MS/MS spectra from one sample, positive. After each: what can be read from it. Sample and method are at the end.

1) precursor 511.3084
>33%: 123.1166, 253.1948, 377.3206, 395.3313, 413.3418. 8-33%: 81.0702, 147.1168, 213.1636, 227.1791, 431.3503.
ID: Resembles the [M+H-2H2O]+ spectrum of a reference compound (CC(CCCC(C)(O)COS(=O)(=O)O)C1CCC2C3C(O)CC4CC(O)CCC4(C)C3CC(O)C12C, m/z 497.2931); the precursor differs by +CH2. (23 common, 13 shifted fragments) That gives C28H47O6S+. Suggests one more CH2 (methylated form or homolog). Treat the relationship as a lead only. Observed at 297 s.

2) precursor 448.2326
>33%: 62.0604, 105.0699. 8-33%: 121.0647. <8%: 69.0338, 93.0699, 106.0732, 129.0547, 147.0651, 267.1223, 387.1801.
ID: Precursor ion composition C24H34NO7+; no structure assigned. Observed at 306 s.

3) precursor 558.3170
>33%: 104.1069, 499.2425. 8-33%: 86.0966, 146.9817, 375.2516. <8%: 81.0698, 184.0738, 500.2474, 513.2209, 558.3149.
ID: Ion C26H50NNaO8P+, likely [M+Na]+ of C26H50NO8P; structure open. Class: Glycerophospholipids. Observed at 291 s.

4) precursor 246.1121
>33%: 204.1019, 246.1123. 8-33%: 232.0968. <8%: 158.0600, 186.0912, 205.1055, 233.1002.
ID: The ion is C14H16NO3+. Class: Quinolines and derivatives. Observed at 295 s.

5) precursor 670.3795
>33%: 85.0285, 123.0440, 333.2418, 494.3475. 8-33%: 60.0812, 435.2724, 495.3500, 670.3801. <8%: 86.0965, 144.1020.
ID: Ion C34H56NO12+, likely [M+H]+ of C34H55NO12; structure open. Class: Fatty Acyls. Observed at 284 s.
Possible structures for C34H55NO12 [M+H]+ (probability): C[N+](C)(C)CC(CC(=O)[O-])OC(=O)CCCCCCCCCCCCCCc1cc(O)cc(OC2OC(C(=O)O)C(O)C(O)C2O)c1 (in silico), p=22%; something else, p=78%

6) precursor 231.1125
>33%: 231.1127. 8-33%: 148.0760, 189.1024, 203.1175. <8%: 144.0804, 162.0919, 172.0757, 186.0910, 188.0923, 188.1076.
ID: The ion is C13H15N2O2+. Observed at 294 s.

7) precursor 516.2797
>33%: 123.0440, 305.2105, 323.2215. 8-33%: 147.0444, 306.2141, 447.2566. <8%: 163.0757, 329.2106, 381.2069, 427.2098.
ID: Ion C25H42NO10+, likely [M+NH4]+ of C25H38O10; structure open. Observed at 295 s.

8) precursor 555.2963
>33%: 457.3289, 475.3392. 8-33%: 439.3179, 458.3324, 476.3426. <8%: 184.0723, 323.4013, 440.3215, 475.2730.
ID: Ion C27H48NaO8S+, likely [M+Na]+ of C27H48O8S; structure open. Class: Steroids and steroid derivatives. Observed at 283 s.

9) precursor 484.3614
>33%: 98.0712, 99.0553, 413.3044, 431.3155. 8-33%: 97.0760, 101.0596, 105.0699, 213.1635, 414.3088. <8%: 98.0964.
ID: Ion C27H50NO6+, likely [M+NH4]+ of C27H46O6; structure open. Observed at 304 s.
Possible structures for C27H46O6 [M+NH4]+ (probability): CC(CCC(=O)OCCCO)C1CCC2C3C(O)CC4CC(O)CCC4(C)C3CC(O)C12C, p=17%; CC(CCC(O)C(C)C(=O)O)C1CCC2C3C(O)CC4CC(O)CCC4(C)C3CC(O)C12C, p=11%; CC(CC(O)CC(C)C1CCC2C3C(O)CC4CC(O)CCC4(C)C3CC(O)C12C)C(=O)O, p=7%; COCCOC(=O)CCC(C)C1CCC2C3C(O)CC4CC(O)CCC4(C)C3CC(O)C12C, p=4%; something else, p=61%

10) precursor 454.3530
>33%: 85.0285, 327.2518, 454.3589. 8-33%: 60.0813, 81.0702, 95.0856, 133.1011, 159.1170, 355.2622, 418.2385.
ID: [M+H]+ of CAR 19:2;O, C26H47NO5 (rule-based lipid annotation). Observed at 299 s.

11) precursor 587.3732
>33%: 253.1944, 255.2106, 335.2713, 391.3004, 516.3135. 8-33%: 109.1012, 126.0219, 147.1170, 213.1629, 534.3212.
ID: Ion C30H55N2O7S+, likely [M+NH4]+ of C30H51NO7S; structure open. Class: Steroids and steroid derivatives. Observed at 292 s.
Possible structures for C30H51NO7S [M+NH4]+ (probability): CC(C=CC(C)C1CCC2C3C(O)CC4CC(O)CCC4(C)C3CC(O)C12C)C(C)C(=O)NCCS(=O)(=O)O (in silico), p=11%; something else, p=89%

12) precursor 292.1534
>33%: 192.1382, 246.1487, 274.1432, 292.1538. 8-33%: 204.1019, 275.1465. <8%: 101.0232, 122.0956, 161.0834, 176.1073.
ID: Ion C16H22NO4+, likely [M+H]+ of C16H21NO4; structure open. Observed at 302 s.
